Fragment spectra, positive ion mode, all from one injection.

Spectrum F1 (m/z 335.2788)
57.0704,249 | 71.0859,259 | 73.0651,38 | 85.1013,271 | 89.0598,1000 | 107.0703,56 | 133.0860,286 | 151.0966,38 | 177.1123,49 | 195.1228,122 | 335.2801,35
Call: Ion formula C18H39O5+; adduct and structure open. Likely class: Organooxygen compounds. Eluted at 6.3 min.
Peaks:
  57.0704 C4H9+
  71.0859 C5H11+
  85.1013 C6H13+
  107.0703 C4H11O3+
  195.1228 C8H19O5+ (loss of C10H20)
  335.2801 precursor

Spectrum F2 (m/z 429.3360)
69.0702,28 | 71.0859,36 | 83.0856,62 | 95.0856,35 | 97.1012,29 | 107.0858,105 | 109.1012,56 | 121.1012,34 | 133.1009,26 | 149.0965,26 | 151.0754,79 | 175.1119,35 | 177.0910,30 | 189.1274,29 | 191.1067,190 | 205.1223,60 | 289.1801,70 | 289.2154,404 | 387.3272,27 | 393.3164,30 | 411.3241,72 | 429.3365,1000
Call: Ion formula C28H45O3+; adduct and structure open. Eluted at 7.5 min.
Peaks:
  69.0702 C5H9+
  71.0859 C5H11+
  83.0856 C6H11+
  95.0856 C7H11+
  97.1012 C7H13+
  107.0858 C8H11+
  109.1012 C8H13+
  121.1012 C9H13+
  133.1009 C10H13+
  149.0965 C10H13O+
  151.0754 C9H11O2+
  175.1119 C12H15O+
  177.0910 C11H13O2+
  189.1274 C13H17O+
  191.1067 C12H15O2+
  205.1223 C13H17O2+
  289.1801 C18H25O3+ (loss of C10H20)
  289.2154 C19H29O2+ (loss of C9H16O)
  387.3272 C26H43O2+ (loss of C2H2O)
  393.3164 C28H41O+ (loss of 2 H2O)
  411.3241 C28H43O2+ (loss of H2O)
  429.3365 precursor

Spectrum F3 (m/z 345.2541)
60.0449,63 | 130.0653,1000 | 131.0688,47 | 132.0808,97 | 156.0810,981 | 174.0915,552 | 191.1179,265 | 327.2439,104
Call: C21H33N2O2+; most likely C21H32N2O2 as [M+H]+. No structure assigned. Likely class: Indoles and derivatives. Eluted at 5.9 min.
Possible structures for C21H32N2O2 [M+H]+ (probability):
  21% CCCCCCCCCC(=O)NC(CO)Cc1c[nH]c2ccccc12 (in silico)
  79% not listed
Peaks:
  60.0449 C2H6NO+
  130.0653 C9H8N+
  132.0808 C9H10N+
  156.0810 C11H10N+ (loss of C10H23NO2)
  174.0915 C11H12NO+ (loss of C10H21NO)
  191.1179 C11H15N2O+ (loss of C10H18O)
  327.2439 C21H31N2O+ (loss of H2O)

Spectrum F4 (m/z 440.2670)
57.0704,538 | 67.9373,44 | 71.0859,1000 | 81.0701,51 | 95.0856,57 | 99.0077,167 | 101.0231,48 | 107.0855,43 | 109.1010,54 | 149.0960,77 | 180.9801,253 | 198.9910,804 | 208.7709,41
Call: Putatively Docusate (C20H38O7S, [M+NH4]+): CCCCC(CC)COC(=O)CC(C(=O)OCC(CC)CCCC)S(=O)(=O)O. Belongs to Lipids and lipid-like molecules > Fatty Acyls. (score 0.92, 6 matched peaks). Eluted at 6.8 min.
Peaks:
  57.0704 C4H9+ (piece *CCCC)
  71.0859 C5H11+
  99.0077 C4H3O3+
  101.0231 C4H5O3+
  180.9801 C4H5O6S+
  198.9910 C4H7O7S+

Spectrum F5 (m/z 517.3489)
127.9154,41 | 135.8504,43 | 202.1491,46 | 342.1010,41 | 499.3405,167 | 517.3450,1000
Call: No confident match or formula. Eluted at 5.6 min.

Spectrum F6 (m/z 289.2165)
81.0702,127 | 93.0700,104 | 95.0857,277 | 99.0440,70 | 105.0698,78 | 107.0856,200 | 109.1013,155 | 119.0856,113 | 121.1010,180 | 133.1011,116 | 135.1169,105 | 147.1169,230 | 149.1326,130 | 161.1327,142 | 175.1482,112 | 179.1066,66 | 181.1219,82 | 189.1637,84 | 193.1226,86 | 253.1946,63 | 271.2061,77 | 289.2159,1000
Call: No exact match. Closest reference: ChenoDeoxyCholic acid, CC(CCC(=O)O)C1CCC2C3C(O)CC4CC(O)CCC4(C)C3CCC12C ([M+H-2H2O]+ 357.2788), shifted by -68.0626 (-C5H8). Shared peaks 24, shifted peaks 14. Ion formula C19H29O2+. The formula is firmer than the structure. Eluted at 5.1 min.
Peaks:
  81.0702 C6H9+
  93.0700 C7H9+ (loss of C12H20O2)
  95.0857 C7H11+ (loss of C12H18O2)
  99.0440 C5H7O2+ (loss of C14H22)
  105.0698 C8H9+ (loss of C11H20O2)
  107.0856 C8H11+ (loss of C11H18O2)
  109.1013 C8H13+ (loss of C11H16O2)
  119.0856 C9H11+ (loss of C10H18O2)
  121.1010 C9H13+ (loss of C10H16O2)
  133.1011 C10H13+ (loss of C9H16O2)
  135.1169 C10H15+ (loss of C9H14O2)
  147.1169 C11H15+ (loss of C8H14O2)
  149.1326 C11H17+ (loss of C8H12O2)
  161.1327 C12H17+ (loss of C7H12O2)
  175.1482 C13H19+ (loss of C6H10O2)
  179.1066 C11H15O2+ (loss of C8H14)
  181.1219 C11H17O2+ (loss of C8H12)
  189.1637 C14H21+ (loss of C5H8O2)
  193.1226 C12H17O2+ (loss of C7H12)
  253.1946 C19H25+ (loss of 2 H2O)
  271.2061 C19H27O+ (loss of H2O)
  289.2159 precursor

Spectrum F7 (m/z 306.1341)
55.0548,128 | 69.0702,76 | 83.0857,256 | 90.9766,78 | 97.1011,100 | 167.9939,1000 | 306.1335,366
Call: Ion formula probably C17H24NS2+. Eluted at 11.8 min.
Peaks:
  55.0548 C4H7+
  69.0702 C5H9+
  83.0857 C6H11+
  97.1011 C7H13+
  167.9939 C7H6NS2+ (loss of C10H18)
  306.1335 precursor

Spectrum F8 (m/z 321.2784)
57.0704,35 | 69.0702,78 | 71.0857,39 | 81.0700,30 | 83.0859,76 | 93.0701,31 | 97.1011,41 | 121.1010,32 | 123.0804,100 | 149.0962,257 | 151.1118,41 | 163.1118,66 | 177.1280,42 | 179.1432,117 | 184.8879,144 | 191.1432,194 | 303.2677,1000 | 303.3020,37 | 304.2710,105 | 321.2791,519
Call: C21H37O2+; most likely C21H36O2 as [M+H]+. No structure assigned. Eluted at 7.3 min.
Peaks:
  69.0702 C5H9+
  83.0859 C6H11+
  97.1011 C7H13+
  123.0804 C8H11O+ (loss of C13H26O)
  149.0962 C10H13O+ (loss of C11H24O)
  151.1118 C10H15O+ (loss of C11H22O)
  163.1118 C11H15O+ (loss of C10H22O)
  177.1280 C12H17O+ (loss of C9H20O)
  179.1432 C12H19O+ (loss of C9H18O)
  191.1432 C13H19O+ (loss of C8H18O)
  303.2677 C21H35O+ (loss of H2O)
  321.2791 precursor

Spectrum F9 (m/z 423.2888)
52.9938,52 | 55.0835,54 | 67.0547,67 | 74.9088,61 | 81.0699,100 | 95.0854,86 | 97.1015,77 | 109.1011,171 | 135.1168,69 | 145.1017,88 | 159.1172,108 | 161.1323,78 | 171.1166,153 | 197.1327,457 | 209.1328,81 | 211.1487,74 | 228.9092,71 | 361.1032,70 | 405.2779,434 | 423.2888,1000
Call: Ion formula probably C28H39O3+. Eluted at 5.0 min.
Peaks:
  67.0547 C5H7+
  81.0699 C6H9+
  95.0854 C7H11+
  97.1015 C7H13+
  109.1011 C8H13+
  135.1168 C10H15+
  145.1017 C11H13+
  159.1172 C12H15+
  161.1323 C12H17+
  171.1166 C13H15+
  197.1327 C15H17+
  209.1328 C16H17+
  211.1487 C16H19+
  405.2779 C28H37O2+ (loss of H2O)
  423.2888 precursor

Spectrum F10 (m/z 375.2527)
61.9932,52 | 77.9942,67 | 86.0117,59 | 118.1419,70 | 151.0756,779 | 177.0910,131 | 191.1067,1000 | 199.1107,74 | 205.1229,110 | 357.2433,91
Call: Ion formula probably C23H35O4+. Eluted at 6.0 min.
Peaks:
  151.0756 C9H11O2+
  177.0910 C11H13O2+ (loss of C12H22O2)
  191.1067 C12H15O2+ (loss of C11H20O2)
  205.1229 C13H17O2+ (loss of C10H18O2)
  357.2433 C23H33O3+ (loss of H2O)

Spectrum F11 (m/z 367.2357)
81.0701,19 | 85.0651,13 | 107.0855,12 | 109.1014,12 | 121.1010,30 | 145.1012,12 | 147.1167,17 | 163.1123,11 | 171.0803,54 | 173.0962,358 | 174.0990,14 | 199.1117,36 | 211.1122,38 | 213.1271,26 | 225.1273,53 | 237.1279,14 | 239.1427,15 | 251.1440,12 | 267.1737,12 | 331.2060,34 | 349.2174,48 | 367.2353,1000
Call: C21H32N2NaO2+; most likely C21H32N2O2 as [M+Na]+. No structure assigned. Likely class: Indoles and derivatives. This ion alone may not settle the call. Eluted at 5.9 min.
Peaks:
  81.0701 C6H9+
  121.1010 C9H13+
  147.1167 C11H15+
  171.0803 C12H11O+ (loss of C9H21N2NaO)
  173.0962 C12H13O+ (loss of C9H19N2NaO)
  199.1117 C14H15O+ (loss of C7H17N2NaO)
  211.1122 C15H15O+ (loss of C6H17N2NaO)
  213.1271 C15H17O+ (loss of C6H15N2NaO)
  225.1273 C16H17O+ (loss of C5H15N2NaO)
  239.1427 C17H19O+ (loss of C4H13N2NaO)
  367.2353 precursor

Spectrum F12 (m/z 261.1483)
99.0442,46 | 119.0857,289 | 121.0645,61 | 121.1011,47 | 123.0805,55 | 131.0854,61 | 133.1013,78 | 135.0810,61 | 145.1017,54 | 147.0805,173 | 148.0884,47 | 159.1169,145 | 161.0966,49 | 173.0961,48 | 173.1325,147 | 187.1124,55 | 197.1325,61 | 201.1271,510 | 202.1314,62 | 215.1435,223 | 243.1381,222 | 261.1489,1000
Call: Level 3: related to the [M+H]+ ion of Terrecyclic Acid, C=C1C(=O)CC2C3CCC(C(=O)O)C12CC3(C)C, with +C (+12.0000 Da). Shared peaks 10, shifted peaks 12. Likely C16H20O3, observed as [M+H]+. The scaffold is a hypothesis. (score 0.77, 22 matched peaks). Eluted at 5.4 min.
Peaks:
  119.0857 C9H11+ (loss of C7H10O3)
  121.0645 C8H9O+ (loss of C8H12O2)
  121.1011 C9H13+ (loss of C7H8O3)
  123.0805 C8H11O+ (loss of C8H10O2)
  131.0854 C10H11+ (loss of C6H10O3)
  133.1013 C10H13+ (loss of C6H8O3)
  135.0810 C9H11O+ (loss of C7H10O2)
  145.1017 C11H13+ (loss of C5H8O3)
  147.0805 C10H11O+ (loss of C6H10O2)
  159.1169 C12H15+ (loss of C4H6O3)
  161.0966 C11H13O+ (loss of C5H8O2)
  173.0961 C12H13O+ (loss of C4H8O2)
  173.1325 C13H17+ (loss of C3H4O3)
  187.1124 C13H15O+ (loss of C3H6O2)
  197.1325 C15H17+ (loss of CH2O2 + H2O)
  201.1271 C14H17O+ (loss of C2H4O2)
  215.1435 C15H19O+ (loss of CH2O2)
  243.1381 C16H19O2+ (loss of H2O)
  261.1489 precursor

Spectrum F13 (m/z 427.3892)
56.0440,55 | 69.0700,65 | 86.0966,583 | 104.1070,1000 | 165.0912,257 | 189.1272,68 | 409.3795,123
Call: C25H51N2O3+; most likely C25H50N2O3 as [M+H]+. No structure assigned. Likely class: Carboxylic acids and derivatives. Eluted at 7.6 min.
Peaks:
  69.0700 C5H9+
  86.0966 C5H12N+
  104.1070 C5H14NO+
  165.0912 C10H13O2+
  189.1272 C13H17O+
  409.3795 C25H49N2O2+ (loss of H2O)

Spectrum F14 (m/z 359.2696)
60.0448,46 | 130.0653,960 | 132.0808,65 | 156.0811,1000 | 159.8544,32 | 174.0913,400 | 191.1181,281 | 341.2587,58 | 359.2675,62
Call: C22H35N2O2+; most likely C22H34N2O2 as [M+H]+. No structure assigned. Likely class: Indoles and derivatives. Eluted at 6.2 min.
Possible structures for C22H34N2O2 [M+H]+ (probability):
  21% CCCCCCCCCCC(=O)NC(CO)Cc1c[nH]c2ccccc12 (in silico)
  79% not listed
Peaks:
  60.0448 C2H6NO+
  130.0653 C9H8N+
  132.0808 C9H10N+
  156.0811 C11H10N+
  174.0913 C11H12NO+ (loss of C11H23NO)
  191.1181 C11H15N2O+ (loss of C11H20O)
  341.2587 C22H33N2O+ (loss of H2O)
  359.2675 precursor

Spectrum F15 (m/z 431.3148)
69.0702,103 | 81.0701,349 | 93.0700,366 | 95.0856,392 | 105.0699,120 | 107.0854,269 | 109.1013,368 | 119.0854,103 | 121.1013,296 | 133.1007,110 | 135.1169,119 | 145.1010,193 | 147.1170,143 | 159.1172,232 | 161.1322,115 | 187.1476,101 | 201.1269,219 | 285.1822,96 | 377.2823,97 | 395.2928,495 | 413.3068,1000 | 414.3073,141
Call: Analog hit: Deoxycholic acid | CC(CCC(=O)O)C1CCC2C3CCC4CC(O)CCC4(C)C3CC(O)C12C | [M+H-H2O]+ | delta +56.0262 | +C3H4O. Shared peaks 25, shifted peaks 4. Ion formula C27H43O4+. The formula is firmer than the structure. Eluted at 5.1 min.
Peaks:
  69.0702 C5H9+
  81.0701 C6H9+
  93.0700 C7H9+
  95.0856 C7H11+
  105.0699 C8H9+
  107.0854 C8H11+
  109.1013 C8H13+
  119.0854 C9H11+
  121.1013 C9H13+
  133.1007 C10H13+
  135.1169 C10H15+
  145.1010 C11H13+
  147.1170 C11H15+
  159.1172 C12H15+
  161.1322 C12H17+
  187.1476 C14H19+
  201.1269 C14H17O+
  395.2928 C27H39O2+ (loss of 2 H2O)
  413.3068 C27H41O3+ (loss of H2O)

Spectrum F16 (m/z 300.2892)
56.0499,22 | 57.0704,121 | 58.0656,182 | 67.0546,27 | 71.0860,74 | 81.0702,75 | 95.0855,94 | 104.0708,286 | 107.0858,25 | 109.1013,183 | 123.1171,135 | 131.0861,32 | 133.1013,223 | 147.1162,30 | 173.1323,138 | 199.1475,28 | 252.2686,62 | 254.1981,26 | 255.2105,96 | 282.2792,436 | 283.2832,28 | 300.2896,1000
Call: C18H38NO2+; most likely C18H37NO2 as [M+H]+. No structure assigned. Eluted at 5.8 min.
Peaks:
  56.0499 C3H6N+
  57.0704 C4H9+
  58.0656 C3H8N+
  67.0546 C5H7+
  71.0860 C5H11+
  81.0702 C6H9+
  95.0855 C7H11+
  104.0708 C4H10NO2+ (loss of C14H28)
  107.0858 C8H11+ (loss of C10H27NO2)
  109.1013 C8H13+ (loss of C10H25NO2)
  123.1171 C9H15+ (loss of C9H23NO2)
  133.1013 C10H13+ (loss of C8H25NO2)
  147.1162 C11H15+ (loss of C7H23NO2)
  252.2686 C17H34N+ (loss of CH4O2)
  282.2792 C18H36NO+ (loss of H2O)
  300.2896 precursor

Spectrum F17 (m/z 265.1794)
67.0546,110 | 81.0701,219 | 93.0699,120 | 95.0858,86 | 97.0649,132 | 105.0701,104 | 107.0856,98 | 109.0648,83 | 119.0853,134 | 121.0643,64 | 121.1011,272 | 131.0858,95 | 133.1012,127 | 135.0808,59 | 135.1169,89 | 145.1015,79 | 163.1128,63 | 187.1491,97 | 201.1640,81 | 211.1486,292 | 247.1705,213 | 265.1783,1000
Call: No annotation. Eluted at 5.4 min.

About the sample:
Sample origin: Rattus norvegicus
Mass spectrometer: Q Exactive
Study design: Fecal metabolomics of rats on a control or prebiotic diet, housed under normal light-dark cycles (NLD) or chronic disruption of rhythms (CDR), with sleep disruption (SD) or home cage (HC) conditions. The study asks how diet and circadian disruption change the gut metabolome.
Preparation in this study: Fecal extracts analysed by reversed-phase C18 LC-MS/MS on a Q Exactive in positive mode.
Treatment: prebiotic diet
Material: feces
Setting: normal light-dark cycle
Study: ONR Primary - Rat - fecal
